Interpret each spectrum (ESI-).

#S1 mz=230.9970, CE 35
peakList = [(92.026, 26.6, "C6H4O-•"), (136.016, 17.3, "C7H4O3-•"), (151.040, 100.0, "C8H7O3- (SO3 lost)"), (230.997, 6.5, "precursor")]
Call: C8H7O6S-; most likely C8H8O6S as [M-H]-. No structure assigned. Confidence 1.00. RT = 565 s.
Candidates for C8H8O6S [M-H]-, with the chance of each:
- methyl-4-hydroxybenzoate O-sulfate, COC(=O)c1ccc(OS(=O)(=O)O)cc1, p=0.49
- Vanillin-4-sulfate, COc1cc(C=O)ccc1OS(=O)(=O)O, p=0.04
- COC(=O)c1cccc(OS(=O)(=O)O)c1 (in silico), p=0.03
- other, p=0.44

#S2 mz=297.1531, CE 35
peakList = [(79.957, 2.9), (183.012, 52.5, "C8H7O3S-"), (184.020, 9.1, "C8H8O3S-•"), (197.028, 1.6), (232.925, 1.8), (297.153, 100.0, "precursor")]
Call: The ion is C16H25O3S-. Likely class: Benzene and substituted derivatives. Confidence 1.00. RT = 565 s

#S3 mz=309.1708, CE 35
peakList = [(80.965, 6.1), (90.986, 5.8), (95.014, 12.2, "C5H3O2-"), (96.960, 18.7), (99.008, 100.0, "C4H3O3-"), (152.084, 24.7, "C9H12O2-•"), (167.108, 9.6, "C10H15O2-"), (190.100, 5.3), (207.051, 5.1), (208.110, 8.1), (209.154, 44.4, "C13H21O2-"), (221.191, 5.5, "C15H25O- (C2O4 lost)"), (265.181, 8.7, "C16H25O3- (CO2 lost)"), (309.172, 22.1, "precursor")]
Call: The ion is C17H25O5-. Confidence 1.00. RT = 565 s

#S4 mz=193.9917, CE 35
peakList = [(56.980, 11.7, "C2HS-"), (90.035, 100.0, "C6H4N-"), (107.037, 3.4), (122.007, 16.7, "C6H4NS- (C2O3 lost)"), (150.002, 99.6, "C7H4NOS- (CO2 lost)"), (193.991, 24.9, "precursor")]
Call: C8H4NO3S-; most likely C8H5NO3S as [M-H]-. No structure assigned. Confidence 0.98. RT = 567 s

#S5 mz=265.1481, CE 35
peakList = [(79.957, 4.8), (96.960, 100.0, "HO4S-"), (265.148, 67.6, "precursor")]
Call: C12H25O4S-; most likely C12H26O4S as [M-H]-. No structure assigned. Likely class: Organic sulfuric acids and derivatives. Confidence 0.94. RT = 567 s.
Candidates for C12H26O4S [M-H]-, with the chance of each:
- Dodecyl sulfate, CCCCCCCCCCCCOS(=O)(=O)O, p=0.30
- dodecan-5-yl hydrogen sulfate, CCCCCCCC(CCCC)OS(=O)(=O)O, p=0.06
- dodecan-6-yl hydrogen sulfate, CCCCCCC(CCCCC)OS(=O)(=O)O, p=0.05
- 2-methylundecyl hydrogen sulfate, CCCCCCCCCC(C)COS(=O)(=O)O, p=0.05
- dodecan-4-yl hydrogen sulfate, CCCCCCCCC(CCC)OS(=O)(=O)O, p=0.05
- other, p=0.49

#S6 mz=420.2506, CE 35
peakList = [(374.245, 100.0, "C21H32N3O3- (CH2O2 lost)")]
Call: The ion is C22H34N3O5-. Confidence 0.98. RT = 568 s

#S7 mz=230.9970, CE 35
peakList = [(92.026, 26.6, "C6H4O-•"), (96.960, 3.3), (136.016, 19.2, "C7H4O3-•"), (151.040, 100.0, "C8H7O3- (SO3 lost)"), (230.996, 6.4, "precursor")]
Call: C8H7O6S-; most likely C8H8O6S as [M-H]-. No structure assigned. Confidence 1.00. RT = 571 s.
Candidates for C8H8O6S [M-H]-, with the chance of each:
- methyl-4-hydroxybenzoate O-sulfate, COC(=O)c1ccc(OS(=O)(=O)O)cc1, p=0.49
- Vanillin-4-sulfate, COc1cc(C=O)ccc1OS(=O)(=O)O, p=0.04
- COC(=O)c1cccc(OS(=O)(=O)O)c1 (in silico), p=0.03
- other, p=0.44

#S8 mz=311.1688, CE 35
peakList = [(118.966, 2.5), (146.961, 12.9), (174.956, 17.8), (183.012, 42.1, "C8H7O3S-"), (184.020, 7.6, "C8H8O3S-•"), (197.027, 2.1, "C9H9O3S-"), (209.047, 2.3), (221.154, 2.0, "C14H21O2- (C3H6OS lost)"), (251.095, 1.4), (311.168, 100.0, "precursor")]
Call: C17H27O3S-; most likely C17H28O3S as [M-H]-. No structure assigned. Likely class: Benzene and substituted derivatives. Confidence 0.99. RT = 572 s.
Candidates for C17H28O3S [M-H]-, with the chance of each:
- 4-undecan-3-ylbenzenesulfonic acid, CCCCCCCCC(CC)c1ccc(S(=O)(=O)O)cc1, p=0.12
- 4-undecan-6-ylbenzenesulfonic acid, CCCCCC(CCCCC)c1ccc(S(=O)(=O)O)cc1, p=0.11
- 4-undecan-2-ylbenzenesulfonic acid, CCCCCCCCCC(C)c1ccc(S(=O)(=O)O)cc1, p=0.06
- C11-LAS, CCCCCCC(CCCC)c1ccc(S(=O)(=O)O)cc1, p=0.05
- other, p=0.66

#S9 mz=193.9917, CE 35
peakList = [(56.980, 13.9, "C2HS-"), (90.035, 100.0, "C6H4N-"), (122.007, 16.4, "C6H4NS- (C2O3 lost)"), (150.002, 97.6, "C7H4NOS- (CO2 lost)"), (193.992, 22.6, "precursor")]
Call: C8H4NO3S-; most likely C8H5NO3S as [M-H]-. No structure assigned. Confidence 0.98. RT = 572 s

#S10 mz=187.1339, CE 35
peakList = [(59.014, 100.0, "C2H3O2-"), (97.066, 14.4, "C6H9O- (C4H10O2 lost)"), (125.097, 21.1, "C8H13O- (C2H6O2 lost)"), (187.134, 10.7, "precursor")]
Call: The ion is C10H19O3-. Confidence 1.00. RT = 573 s

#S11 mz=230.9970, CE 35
peakList = [(92.026, 23.8, "C6H4O-•"), (136.016, 14.8, "C7H4O3-•"), (151.040, 100.0, "C8H7O3- (SO3 lost)"), (230.997, 8.3, "precursor")]
Call: C8H7O6S-; most likely C8H8O6S as [M-H]-. No structure assigned. Confidence 1.00. RT = 576 s.
Candidates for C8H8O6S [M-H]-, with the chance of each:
- methyl-4-hydroxybenzoate O-sulfate, COC(=O)c1ccc(OS(=O)(=O)O)cc1, p=0.49
- Vanillin-4-sulfate, COc1cc(C=O)ccc1OS(=O)(=O)O, p=0.04
- COC(=O)c1cccc(OS(=O)(=O)O)c1 (in silico), p=0.03
- other, p=0.44

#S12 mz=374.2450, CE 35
peakList = [(232.109, 3.6, "C12H14N3O2-"), (289.180, 1.4, "C18H25O3- (C3H7N3 lost)"), (290.187, 2.3, "C16H24N3O2- (C5H8O lost)"), (316.167, 0.8, "C17H22N3O3- (C4H10 lost)"), (374.245, 100.0, "precursor")]
Call: The ion is C21H32N3O3-. Likely class: Benzene and substituted derivatives. Confidence 0.90. RT = 577 s

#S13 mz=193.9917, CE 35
peakList = [(56.980, 11.6, "C2HS-"), (90.035, 86.9, "C6H4N-"), (122.007, 13.9, "C6H4NS- (C2O3 lost)"), (150.002, 100.0, "C7H4NOS- (CO2 lost)"), (193.992, 21.5, "precursor")]
Call: C8H4NO3S-; most likely C8H5NO3S as [M-H]-. No structure assigned. Confidence 0.98. RT = 577 s

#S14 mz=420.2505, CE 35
peakList = [(374.245, 100.0, "C21H32N3O3- (CH2O2 lost)")]
Call: The ion is C22H34N3O5-. Likely class: Benzene and substituted derivatives. Confidence 0.98. RT = 579 s

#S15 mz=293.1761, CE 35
peakList = [(71.014, 6.0, "C3H3O2-"), (96.960, 6.7), (136.089, 20.8, "C9H12O-•"), (177.092, 5.7, "C11H13O2-"), (192.115, 20.5, "C12H16O2-•"), (193.160, 46.6, "C13H21O-"), (205.123, 5.4, "C13H17O2- (C4H8O2 lost)"), (220.147, 45.5, "C14H20O2-•"), (221.155, 100.0, "C14H21O2- (C3H4O2 lost)"), (236.105, 66.1, "C13H16O4-•"), (249.186, 16.2, "C16H25O2- (CO2 lost)"), (293.177, 24.1, "precursor")]
Call: Precursor ion composition C17H25O4-; no structure assigned. RT = 580 s

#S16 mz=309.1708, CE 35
peakList = [(96.960, 29.2), (99.008, 100.0, "C4H3O3-"), (151.040, 10.4, "C8H7O3-"), (152.084, 51.0, "C9H12O2-•"), (161.097, 9.8, "C11H13O-"), (162.105, 12.3, "C11H14O-•"), (179.107, 27.7, "C11H15O2-"), (207.051, 30.5), (209.154, 86.0, "C13H21O2-"), (237.149, 9.2, "C14H21O3- (C3H4O2 lost)"), (249.098, 17.0), (252.100, 9.1), (283.264, 11.1), (309.172, 58.1, "precursor")]
Call: C17H25O5-; most likely C17H26O5 as [M-H]-. No structure assigned. Confidence 0.95. RT = 581 s

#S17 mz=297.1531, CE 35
peakList = [(59.014, 1.7), (79.957, 1.9), (171.102, 4.5, "C9H15O3-"), (183.012, 49.1, "C8H7O3S-"), (184.020, 8.6, "C8H8O3S-•"), (197.027, 1.5), (251.114, 1.7), (283.264, 2.3), (297.153, 100.0, "precursor")]
Call: C16H25O3S-; most likely C16H26O3S as [M-H]-. No structure assigned. Likely class: Benzene and substituted derivatives. Confidence 0.97. RT = 581 s.
Candidates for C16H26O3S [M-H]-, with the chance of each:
- 4-decan-3-ylbenzenesulfonic acid, CCCCCCCC(CC)c1ccc(S(=O)(=O)O)cc1, p=0.18
- 4-decan-2-ylbenzenesulfonic acid, CCCCCCCCC(C)c1ccc(S(=O)(=O)O)cc1, p=0.07
- 4-decylbenzenesulfonic acid, CCCCCCCCCCc1ccc(S(=O)(=O)O)cc1, p=0.05
- 4-decan-5-ylbenzenesulfonic acid, CCCCCC(CCCC)c1ccc(S(=O)(=O)O)cc1, p=0.04
- C10-LAS, CCCCCCC(CCC)c1ccc(S(=O)(=O)O)cc1, p=0.04
- other, p=0.62

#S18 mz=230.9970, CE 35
peakList = [(92.026, 24.6, "C6H4O-•"), (110.975, 3.3), (136.016, 15.4, "C7H4O3-•"), (141.128, 3.0), (151.040, 100.0, "C8H7O3- (SO3 lost)"), (230.996, 7.1, "precursor")]
Call: C8H7O6S-; most likely C8H8O6S as [M-H]-. No structure assigned. Confidence 1.00. RT = 581 s.
Candidates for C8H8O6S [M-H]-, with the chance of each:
- methyl-4-hydroxybenzoate O-sulfate, COC(=O)c1ccc(OS(=O)(=O)O)cc1, p=0.49
- Vanillin-4-sulfate, COc1cc(C=O)ccc1OS(=O)(=O)O, p=0.04
- COC(=O)c1cccc(OS(=O)(=O)O)c1 (in silico), p=0.03
- other, p=0.44

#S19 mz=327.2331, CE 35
peakList = [(59.014, 100.0, "C2H3O2-"), (102.949, 28.0), (133.102, 10.5, "C10H13-"), (146.938, 14.0), (149.977, 11.2), (149.986, 18.9), (149.996, 10.0), (150.005, 11.2), (183.012, 20.6), (185.008, 59.5), (185.016, 9.4), (229.196, 27.7, "C17H25- (C5H6O2 lost)"), (283.243, 95.8, "C21H31- (CO2 lost)"), (327.234, 70.6, "precursor")]
Call: C22H31O2-; most likely C22H32O2 as [M-H]-. No structure assigned. Likely class: Fatty Acyls. Confidence 0.94. RT = 582 s

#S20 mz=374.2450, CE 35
peakList = [(101.060, 0.7, "C5H9O2-"), (232.109, 4.8, "C12H14N3O2-"), (289.179, 1.6), (290.187, 2.6, "C16H24N3O2- (C5H8O lost)"), (316.167, 0.9, "C17H22N3O3- (C4H10 lost)"), (328.236, 0.6), (358.213, 0.5, "C20H28N3O3- (CH4 lost)"), (374.245, 100.0, "precursor")]
Call: The ion is C21H32N3O3-. Likely class: Benzene and substituted derivatives. Confidence 0.90. RT = 582 s

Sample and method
Sample origin: Homo sapiens
Acquired on: Thermo Fusion Tribrid Orbitrap
Clinical group: ulcerative colitis
Material: colon biopsy
Treatment: before FMT-AID
Sample metadata: sample source: Biopsy; factor: Pre-FMT; chromatography: Reversed phase; ACQUITY UPLC CSH C18 (100 x 1 mm, 1.7 um)
Study: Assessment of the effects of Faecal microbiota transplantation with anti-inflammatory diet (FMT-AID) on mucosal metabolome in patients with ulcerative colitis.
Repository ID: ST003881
